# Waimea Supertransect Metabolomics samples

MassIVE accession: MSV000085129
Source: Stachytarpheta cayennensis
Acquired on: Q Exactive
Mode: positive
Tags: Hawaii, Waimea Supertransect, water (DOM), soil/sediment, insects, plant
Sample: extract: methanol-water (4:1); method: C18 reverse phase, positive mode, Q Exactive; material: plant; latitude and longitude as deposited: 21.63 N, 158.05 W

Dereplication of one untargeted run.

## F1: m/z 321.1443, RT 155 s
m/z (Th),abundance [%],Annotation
192.102,100,C11H14NO2+
130.050,62,C5H8NO3+
321.145,15,precursor
85.029,7,C4H5O2+
102.055,6,C4H8NO2+
84.045,5,C4H6NO+
304.117,3,
160.076,3,
173.071,2,
Annotation?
C16H21N2O5+; most likely C16H20N2O5 as [M+H]+. No structure assigned. Class: Carboxylic acids and derivatives.

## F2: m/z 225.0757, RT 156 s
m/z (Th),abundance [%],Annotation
193.049,100,C10H9O4+ (CH4O lost)
165.055,82,C9H9O3+ (C2H4O2 lost)
175.039,76,C10H7O3+ (CH6O2 lost)
147.044,25,C9H7O2+ (C2H6O3 lost)
207.065,24,C11H11O4+ (H2O lost)
137.060,23,C8H9O2+ (C3H4O3 lost)
109.065,23,C7H9O+
151.039,12,C8H7O3+ (C3H6O2 lost)
119.049,11,C8H7O+
123.044,11,C7H7O2+
91.055,10,C7H7+
81.070,6,C6H9+
121.065,6,C8H9O+
95.050,5,C6H7O+
211.060,5,C10H11O5+ (CH2 lost)
179.070,5,C10H11O3+ (CH2O2 lost)
79.055,3,
149.060,3,
139.039,3,
225.076,2,precursor
189.055,2,
What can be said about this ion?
Ion formula C11H13O5+; adduct and structure open.

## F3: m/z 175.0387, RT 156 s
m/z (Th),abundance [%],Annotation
147.044,100,C9H7O2+ (CO lost)
175.039,88,precursor
91.055,83,C7H7+ (C3O3 lost)
119.049,47,C8H7O+ (C2O2 lost)
165.055,10,
126.956,7,
129.033,4,C9H5O+ (CH2O2 lost)
92.950,3,
133.950,3,
What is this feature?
Ion formula C10H7O3+; adduct and structure open.

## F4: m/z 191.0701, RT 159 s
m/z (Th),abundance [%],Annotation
159.044,100,C10H7O2+ (CH4O lost)
191.070,70,precursor
131.049,21,C9H7O+ (C2H4O2 lost)
119.086,7,C9H11+ (C2O3 lost)
103.055,6,C8H7+ (C3H4O3 lost)
95.050,4,C6H7O+ (C5H4O2 lost)
79.055,3,C6H7+
132.057,3,
149.060,3,C9H9O2+ (C2H2O lost)
91.055,2,C7H7+
77.039,2,C6H5+
135.080,2,C9H11O+ (C2O2 lost)
What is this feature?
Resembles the [M+H-H2O]+ spectrum of Sinapyl alcohol (COc1cc(C=CCO)cc(OC)c1O, m/z 193.0859); the precursor differs by -H2. (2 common, 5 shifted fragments) That gives C11H11O3+. The link is tentative.

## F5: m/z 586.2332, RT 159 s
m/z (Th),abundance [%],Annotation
191.070,100,C11H11O3+
209.081,90,C11H13O4+
177.055,71,C10H9O3+
149.060,19,C9H9O2+
159.044,15,C10H7O2+
195.066,15,C10H11O4+
209.154,14,C13H21O2+
193.087,14,C11H13O3+
227.165,12,C13H23O3+
371.134,7,
407.760,6,
114.060,5,
191.142,5,
85.029,5,C4H5O2+
402.670,5,
209.890,5,
131.889,5,
113.061,4,
Best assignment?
C23H40NO16+; most likely C23H36O16 as [M+NH4]+. No structure assigned. Class: Prenol lipids.
Ranked candidates for C23H36O16 [M+NH4]+: COC(=O)C1=COC(OC2OC(COC3OC(CO)C(O)C(O)C3O)C(O)C(O)C2O)C2C(C)(O)CCC12O, p=0.12; COC(=O)C1=COC(OC2OC(COC3OC(CO)C(O)C(O)C3O)C(O)C(O)C2O)C2C(C)C(O)CC12O, p=0.06; none of these, p=0.82

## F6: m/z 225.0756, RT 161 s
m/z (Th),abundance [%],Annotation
193.049,100,C10H9O4+ (CH4O lost)
165.055,76,C9H9O3+ (C2H4O2 lost)
207.065,41,C11H11O4+ (H2O lost)
137.060,30,C8H9O2+ (C3H4O3 lost)
109.065,23,C7H9O+
147.044,14,C9H7O2+ (C2H6O3 lost)
175.039,12,C10H7O3+ (CH6O2 lost)
121.065,10,C8H9O+
123.044,7,C7H7O2+
119.049,6,C8H7O+
225.076,6,precursor
179.070,5,C10H11O3+ (CH2O2 lost)
91.055,5,C7H7+
81.070,4,C6H9+
95.050,2,
149.060,2,
Which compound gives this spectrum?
Ion formula C11H13O5+; adduct and structure open.

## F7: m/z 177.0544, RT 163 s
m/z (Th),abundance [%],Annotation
133.065,100,C9H9O+ (CO2 lost)
105.070,75,C8H9+ (C2O3 lost)
149.060,67,C9H9O2+ (CO lost)
128.951,45,
177.055,40,precursor
93.070,30,C7H9+ (C3O3 lost)
79.055,26,C6H7+ (C4H2O3 lost)
103.055,22,C8H7+ (C2H2O3 lost)
135.945,19,
121.065,18,C8H9O+ (C2O2 lost)
91.055,14,C7H7+ (C3H2O3 lost)
95.050,11,C6H7O+ (C4H2O2 lost)
88.969,10,
146.961,9,
107.951,8,
158.962,5,
131.049,4,C9H7O+ (CH2O2 lost)
125.961,4,
153.956,4,
159.044,4,
114.972,4,
90.948,4,
77.039,3,
81.071,3,
Best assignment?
Ion formula C10H9O3+; adduct and structure open.

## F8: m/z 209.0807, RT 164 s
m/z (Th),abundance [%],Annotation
177.055,100,C10H9O3+ (CH4O lost)
191.070,96,C11H11O3+ (H2O lost)
149.060,96,C9H9O2+ (C2H4O2 lost)
209.081,77,precursor
159.044,55,C10H7O2+ (CH6O2 lost)
195.065,43,C10H11O4+ (CH2 lost)
131.049,33,C9H7O+ (C2H6O3 lost)
121.065,32,C8H9O+ (C3H4O3 lost)
135.044,20,C8H7O2+ (C3H6O2 lost)
93.070,12,C7H9+
121.101,8,C9H13+ (C2O4 lost)
84.960,7,
91.055,7,C7H7+
107.049,6,C7H7O+
95.050,6,C6H7O+
133.065,5,C9H9O+ (C2H4O3 lost)
103.055,5,C8H7+
134.036,5,
105.070,5,C8H9+
119.086,4,
181.086,4,
148.052,3,
107.086,3,
167.143,2,
79.055,2,
Best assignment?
Ion formula C11H13O4+; adduct and structure open.
